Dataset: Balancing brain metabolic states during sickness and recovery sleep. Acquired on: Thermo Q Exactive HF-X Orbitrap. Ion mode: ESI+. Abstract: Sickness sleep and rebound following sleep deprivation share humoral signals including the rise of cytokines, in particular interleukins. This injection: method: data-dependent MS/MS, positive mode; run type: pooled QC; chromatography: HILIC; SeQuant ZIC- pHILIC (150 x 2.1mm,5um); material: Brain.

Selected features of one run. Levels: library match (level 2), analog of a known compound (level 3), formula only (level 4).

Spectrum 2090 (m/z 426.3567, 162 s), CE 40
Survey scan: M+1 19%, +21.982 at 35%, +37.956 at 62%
big peaks, over 30%: 85.0283 [C4H5O2+] 426.3568 [C25H48NO4+ (precursor)] | small peaks, up to 10%: 60.0808 [C3H10N+]
Interpretation: Composition C25H48NO4+; not identified further. Likely class: Fatty Acyls.

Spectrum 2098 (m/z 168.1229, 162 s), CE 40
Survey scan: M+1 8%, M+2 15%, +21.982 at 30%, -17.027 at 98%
big peaks, over 30%: 89.0594 [C4H9O2+] 123.0111 151.0963 [C6H15O4+] | mid-size peaks, 10 to 30%: 155.1057
Interpretation: Composition C6H18NO4+; not identified further.
Candidates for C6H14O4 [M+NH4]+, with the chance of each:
- Triethylene glycol, OCCOCCOCCO (16%)
- other (84%)

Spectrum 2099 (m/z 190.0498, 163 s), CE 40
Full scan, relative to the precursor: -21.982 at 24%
big peaks, over 30%: 149.0232 [C8H5O3+] | mid-size peaks, 10 to 30%: 121.0283 [C7H5O2+]
Interpretation: Composition C10H8NO3+; not identified further.

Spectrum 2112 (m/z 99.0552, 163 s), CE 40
big peaks, over 30%: 99.0553 [C4H7N2O+ (precursor)] | mid-size peaks, 10 to 30%: 56.0496 [C3H6N+] 82.0651 | small peaks, up to 10%: 55.0180 [C3H3O+] 57.0448 [C2H5N2+] 57.0578 58.0290 [C2H4NO+] 58.0652 71.0490 71.0603 [C3H7N2+] 72.0443 [C3H6NO+] 72.0806 82.0287 [C4H4NO+] 82.0480
Interpretation: Composition C4H7N2O+; not identified further.

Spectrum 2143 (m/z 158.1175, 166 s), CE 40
big peaks, over 30%: 58.0653 [C3H8N+] 72.0808 [C4H10N+] 102.0913 [C5H12NO+] 114.0913 [C6H12NO+] | mid-size peaks, 10 to 30%: 57.0699 [C4H9+] 123.1167 | small peaks, up to 10%: 70.0650 [C4H8N+] 75.9354 85.0647 [C5H9O+] 87.0553 95.0855 [C7H11+] 112.0758 [C6H10NO+] 116.9619 134.9723 158.1174 [C8H16NO2+ (precursor)]
Interpretation: Composition C8H16NO2+; not identified further.

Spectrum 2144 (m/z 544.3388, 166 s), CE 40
big peaks, over 30%: 184.0732 355.2831 [C21H39O4+] | mid-size peaks, 10 to 30%: 57.0700 [C4H9+] 71.0854 [C5H11+] 86.0962 [C5H12N+] 104.1065 [C5H14NO+] 124.9998 383.3151 [C23H43O4+] | small peaks, up to 10%: 60.0809 [C3H10N+] 67.0542 [C5H7+] 81.0696 [C6H9+] 85.1010 [C6H13+] 95.0854 [C7H11+] 155.1422 [C10H19O+] 233.2565 396.1524 485.2639 [C23H43NaO7P+] 495.4247 544.3346 [C26H52NNaO7P+ (precursor)]
Interpretation: Composition C26H52NNaO7P+; not identified further. Likely class: Glycerophospholipids. This ion alone may not settle the call.

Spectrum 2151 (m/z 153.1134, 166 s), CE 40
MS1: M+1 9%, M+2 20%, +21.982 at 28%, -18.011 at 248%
big peaks, over 30%: 112.0868 [C5H10N3+] 153.1132 [C7H13N4+ (precursor)] | mid-size peaks, 10 to 30%: 69.0699 [C5H9+] 70.0650 [C4H8N+] 92.0495 [C6H6N+] 93.0695 95.0490 110.0712 [C5H8N3+] 111.0801 111.0916 [C6H11N2+] 135.0804 136.0396 136.0867 [C7H10N3+] | small peaks, up to 10%: 81.0699 95.0608 [C5H7N2+] 95.0854 97.0640 107.0488 107.0851 125.0705 125.0958 125.9975
Interpretation: Composition C7H13N4+; not identified further.

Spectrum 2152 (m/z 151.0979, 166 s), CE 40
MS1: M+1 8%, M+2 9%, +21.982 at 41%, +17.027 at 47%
big peaks, over 30%: 110.0712 [C5H8N3+] 111.0790 127.9955 151.0979 [C7H11N4+ (precursor)] | mid-size peaks, 10 to 30%: 68.0495 [C4H6N+] 89.0597 124.0869 [C6H10N3+] | small peaks, up to 10%: 69.0447 [C3H5N2+] 81.0448 [C4H5N2+] 81.0699 82.0653 [C5H8N+] 83.0603 [C4H7N2+] 84.0556 [C3H6N3+] 85.0762 [C4H9N2+] 93.0699 95.0856 105.0699 109.0650 109.0760 [C6H9N2+] 109.1011 133.1012 134.0713 [C7H8N3+]
Interpretation: Composition C7H11N4+; not identified further.

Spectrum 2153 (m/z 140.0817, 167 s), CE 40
big peaks, over 30%: 98.0712 [C4H8N3+] 99.0996 122.0711 [C6H8N3+] 140.0815 [C6H10N3O+ (precursor)] | mid-size peaks, 10 to 30%: 56.0497 [C3H6N+] 58.0289 [C2H4NO+] 59.0607 [C2H7N2+] 70.0650 [C4H8N+] 95.0605 [C5H7N2+] 96.0806 97.0759 [C5H9N2+] 98.0964 99.0551 [C4H7N2O+] 99.0923 111.0915 112.0950 116.9717 123.0551 [C6H7N2O+] | small peaks, up to 10%: 81.0445 [C4H5N2+]
Interpretation: Likely formula C6H9N3O ([M+H]+, ion C6H10N3O+). Likely class: Organonitrogen compounds.
Candidates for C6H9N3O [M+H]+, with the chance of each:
- 4-Amino-5-hydroxymethyl-2-methylpyrimidine, Cc1ncc(CO)c(=N)[nH]1 (10%)
- N-(2-methylpyrazol-3-yl)acetamide, CC(=O)Nc1ccnn1C (7%)
- other (83%)

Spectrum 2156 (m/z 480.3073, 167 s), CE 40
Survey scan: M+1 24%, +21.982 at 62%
big peaks, over 30%: 339.2888 [C21H39O3+] | mid-size peaks, 10 to 30%: 55.0543 [C4H7+] | small peaks, up to 10%: 62.0826 81.0698 [C6H9+] 83.0854 [C6H11+] 104.1073 124.9994 143.9239 157.9926 169.0675 173.0934
Interpretation: [M+H]+ of LPE 18:1, C23H46NO7P (rule-based lipid annotation).

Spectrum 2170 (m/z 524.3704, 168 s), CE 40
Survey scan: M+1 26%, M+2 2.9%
big peaks, over 30%: 86.0963 [C5H12N+] 104.1069 [C5H14NO+] 184.0733 [C5H15NO4P+] 524.3701 [C26H55NO7P+ (precursor)] | mid-size peaks, 10 to 30%: 60.0809 [C3H10N+] 124.9998 [C2H6O4P+] | small peaks, up to 10%: 71.0728 506.3605 [C26H53NO6P+]
Interpretation: lysophosphatidylcholine; LPC 18:0; C26H54NO7P; [M+H]+.

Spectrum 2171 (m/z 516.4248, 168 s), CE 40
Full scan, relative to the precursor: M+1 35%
big peaks, over 30%: 57.0700 [C4H9+] 327.2531 [C19H35O4+] 355.2833 [C21H39O4+] | mid-size peaks, 10 to 30%: 127.1117 [C8H15O+] | small peaks, up to 10%: 67.0542 [C5H7+] 71.0855 [C5H11+] 81.0698 [C6H9+] 95.0858 [C7H11+] 109.1014 [C8H13+] 155.1429 [C10H19O+]
Interpretation: Likely formula C29H54O6 ([M+NH4]+, ion C29H58NO6+). Likely class: Glycerolipids.

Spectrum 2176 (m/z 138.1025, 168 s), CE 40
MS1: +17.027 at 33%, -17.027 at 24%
big peaks, over 30%: 138.1018 [C7H12N3+ (precursor)] | mid-size peaks, 10 to 30%: 95.0601 [C5H7N2+] 97.0760 [C5H9N2+] 121.0760 [C7H9N2+] | small peaks, up to 10%: 56.0496 [C3H6N+] 70.0650 [C4H8N+] 80.0493 [C5H6N+] 82.0648 [C5H8N+] 83.0601 [C4H7N2+] 94.0659 [C6H8N+] 96.0806 [C6H10N+] 97.0398 110.0713 [C5H8N3+] 111.0553
Interpretation: Composition C7H12N3+; not identified further.

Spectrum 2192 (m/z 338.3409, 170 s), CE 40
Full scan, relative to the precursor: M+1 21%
big peaks, over 30%: 69.0699 [C5H9+] 338.3410 [C22H44NO+ (precursor)] | mid-size peaks, 10 to 30%: 55.0543 [C4H7+] 57.0700 [C4H9+] 71.0853 [C5H11+] 81.0697 [C6H9+] 83.0854 [C6H11+] 95.0856 [C7H11+] 97.1011 [C7H13+] 100.0760 [C5H10NO+] 107.0853 [C8H11+] 109.1010 [C8H13+] 111.1168 [C8H15+] 303.3040 [C22H39+] 321.3145 [C22H41O+] | small peaks, up to 10%: 67.0542 79.0544 97.0648 114.0913 [C6H12NO+] 121.1012 [C9H13+] 135.1167 [C10H15+] 232.7337
Interpretation: C22H43NO, seen as [M+H]+: FA 22:1 amide. Double-bond position and branching are not determined. Belongs to fatty acid amide.

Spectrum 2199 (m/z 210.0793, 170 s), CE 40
big peaks, over 30%: 210.0793 [C7H16NO4S+ (precursor)] | mid-size peaks, 10 to 30%: 88.0756 [C4H10NO+] 106.0862 [C4H12NO2+] 139.1230 | small peaks, up to 10%: 59.0491 [C3H7O+] 69.0693 [C5H9+] 70.0651 [C4H8N+] 72.0807 [C4H10N+] 96.0809 [C6H10N+] 97.0757 98.0963 [C6H12N+] 100.0756 [C5H10NO+] 100.1117 [C6H14N+] 107.0484 [C7H7O+] 111.0914 118.0860 [C5H12NO2+] 123.0109 [C3H7O3S+] 128.1080 151.0697 166.0533 [C5H12NO3S+] 167.1542 182.1170
Interpretation: Composition C7H16NO4S+; not identified further.
Candidates, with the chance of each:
- 3-[bis(2-hydroxyethyl)amino]propane-1-sulfonic acid, O=S(=O)(O)CCCN(CCO)CCO as [M+H-H2O]+ (19%)
- 3[N-Morpholino]propane sulfonic acid, O=S(=O)(O)CCCN1CCOCC1 as [M+H]+ (4%)
- other (77%)

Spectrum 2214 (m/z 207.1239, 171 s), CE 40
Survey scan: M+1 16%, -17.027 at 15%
big peaks, over 30%: 83.0602 [C4H7N2+] 124.0868 [C6H10N3+] 148.0868 [C8H10N3+] 165.1133 [C8H13N4+] 207.1235 [C10H15N4O+ (precursor)] | mid-size peaks, 10 to 30%: 115.9641 166.0973 [C8H12N3O+] | small peaks, up to 10%: 66.0337 [C4H4N+] 84.0441 [C4H6NO+] 184.0024
Interpretation: Composition C10H15N4O+; not identified further.

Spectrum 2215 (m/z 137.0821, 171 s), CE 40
big peaks, over 30%: 137.0819 [C6H9N4+ (precursor)] | mid-size peaks, 10 to 30%: 95.0601 [C5H7N2+] 95.0855 96.0556 [C4H6N3+] 97.0633 110.0711 [C5H8N3+] | small peaks, up to 10%: 54.0339 [C3H4N+] 70.0651 [C4H8N+] 79.0287 [C4H3N2+] 81.0698 91.0536 96.0623 108.1228
Interpretation: Composition C6H9N4+; not identified further.

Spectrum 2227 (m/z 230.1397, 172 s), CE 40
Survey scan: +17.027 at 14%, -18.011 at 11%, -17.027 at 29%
big peaks, over 30%: 230.1399 [C12H16N5+ (precursor)] | mid-size peaks, 10 to 30%: 148.0868 [C8H10N3+] | small peaks, up to 10%: 58.0652 [C3H8N+] 107.0602 [C6H7N2+] 124.0869 [C6H10N3+] 172.0875 [C10H10N3+] 189.1129 [C10H13N4+]
Interpretation: Likely formula C12H15N5 ([M+H]+, ion C12H16N5+). Likely class: Diazines.
Candidates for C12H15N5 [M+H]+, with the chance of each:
- Cc1cc(Nc2nc(C)cc(C)n2)nc(C)n1 (in silico) (6%)
- Cc1cc(C)nc(Nc2nc(C)cc(C)n2)n1 (5%)
- Cc1cc(Nc2cc(C)nc(C)n2)nc(C)n1 (4%)
- other (85%)

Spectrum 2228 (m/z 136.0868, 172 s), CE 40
big peaks, over 30%: 136.0869 [C7H10N3+ (precursor)] | mid-size peaks, 10 to 30%: 95.0602 [C5H7N2+] 96.0682 109.0104 109.0758 [C6H9N2+] | small peaks, up to 10%: 68.0495 [C4H6N+] 91.0539 93.0573 [C6H7N+•] 119.0607 [C7H7N2+]
Interpretation: Composition C7H10N3+; not identified further.

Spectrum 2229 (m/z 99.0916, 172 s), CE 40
big peaks, over 30%: 56.0496 [C3H6N+] 82.0651 [C5H8N+] 99.0915 [C5H11N2+ (precursor)] | mid-size peaks, 10 to 30%: 57.0448 [C2H5N2+] 58.0289 58.0653 [C3H8N+] 71.0602 [C3H7N2+] 72.0445 72.0808 [C4H10N+] 82.0480 | small peaks, up to 10%: 54.0340 [C3H4N+] 66.9513 70.0649 [C4H8N+] 72.0481 74.0661 82.0288 82.0424
Interpretation: Composition C5H11N2+; not identified further.

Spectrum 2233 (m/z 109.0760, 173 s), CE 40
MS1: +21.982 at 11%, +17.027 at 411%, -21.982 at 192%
big peaks, over 30%: 109.0760 [C6H9N2+ (precursor)] | mid-size peaks, 10 to 30%: 67.0542 [C5H7+] 68.0496 [C4H6N+] 81.0699 82.0650 [C5H8N+] | small peaks, up to 10%: 65.0384 [C5H5+] 69.0571 79.0542 80.0496 [C5H6N+] 91.0547 92.0495 [C6H6N+] 94.0407 107.0497
Interpretation: Composition C6H9N2+; not identified further. Likely class: Diazines.

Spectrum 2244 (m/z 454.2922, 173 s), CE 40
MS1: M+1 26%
big peaks, over 30%: 313.2739 [C19H37O3+] | mid-size peaks, 10 to 30%: 57.0701 [C4H9+] 85.1010 [C6H13+] | small peaks, up to 10%: 62.0601 [C2H8NO+] 71.0854 [C5H11+] 105.1161 125.8624 227.8502 294.9976 354.1284
Interpretation: [M+H]+ of LPE 16:0, C21H44NO7P (rule-based lipid annotation). The spectrum gives chain length, not branching or attachment site.

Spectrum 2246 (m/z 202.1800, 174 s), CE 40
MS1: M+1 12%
big peaks, over 30%: 102.0912 [C5H12NO+] 202.1799 [C11H24NO2+ (precursor)] | mid-size peaks, 10 to 30%: 62.0601 [C2H8NO+] | small peaks, up to 10%: 84.0806 [C5H10N+ tetrahydropyridinium (piperidine type)] 85.0646 [C5H9O+] 123.1166 [C9H15+]
Interpretation: [M+H]+, C11H23NO2, CC1(C)CC(O)CC(C)(C)N1CCO, 4-Hydroxy-1-(2-hydroxyethyl)-2,2,6,6-tetramethylpiperidine [level 2]

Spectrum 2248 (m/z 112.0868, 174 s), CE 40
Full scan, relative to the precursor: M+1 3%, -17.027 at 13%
big peaks, over 30%: 112.0868 [C5H10N3+ (precursor)] | mid-size peaks, 10 to 30%: 70.0650 [C4H8N+] | small peaks, up to 10%: 54.0341 [C3H4N+] 68.0494 [C4H6N+] 71.0601 [C3H7N2+] 80.0452 84.0555 [C3H6N3+] 84.0809 85.0759 [C4H9N2+] 95.0602 [C5H7N2+]
Interpretation: Composition C5H10N3+; not identified further.

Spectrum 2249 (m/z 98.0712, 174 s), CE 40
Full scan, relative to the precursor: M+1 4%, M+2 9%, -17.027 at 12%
big peaks, over 30%: 81.0446 [C4H5N2+] 98.0712 [C4H8N3+ (precursor)] | mid-size peaks, 10 to 30%: 57.0448 [C2H5N2+] | small peaks, up to 10%: 54.0340 [C3H4N+] 56.0496 [C3H6N+]
Interpretation: Composition C4H8N3+; not identified further.
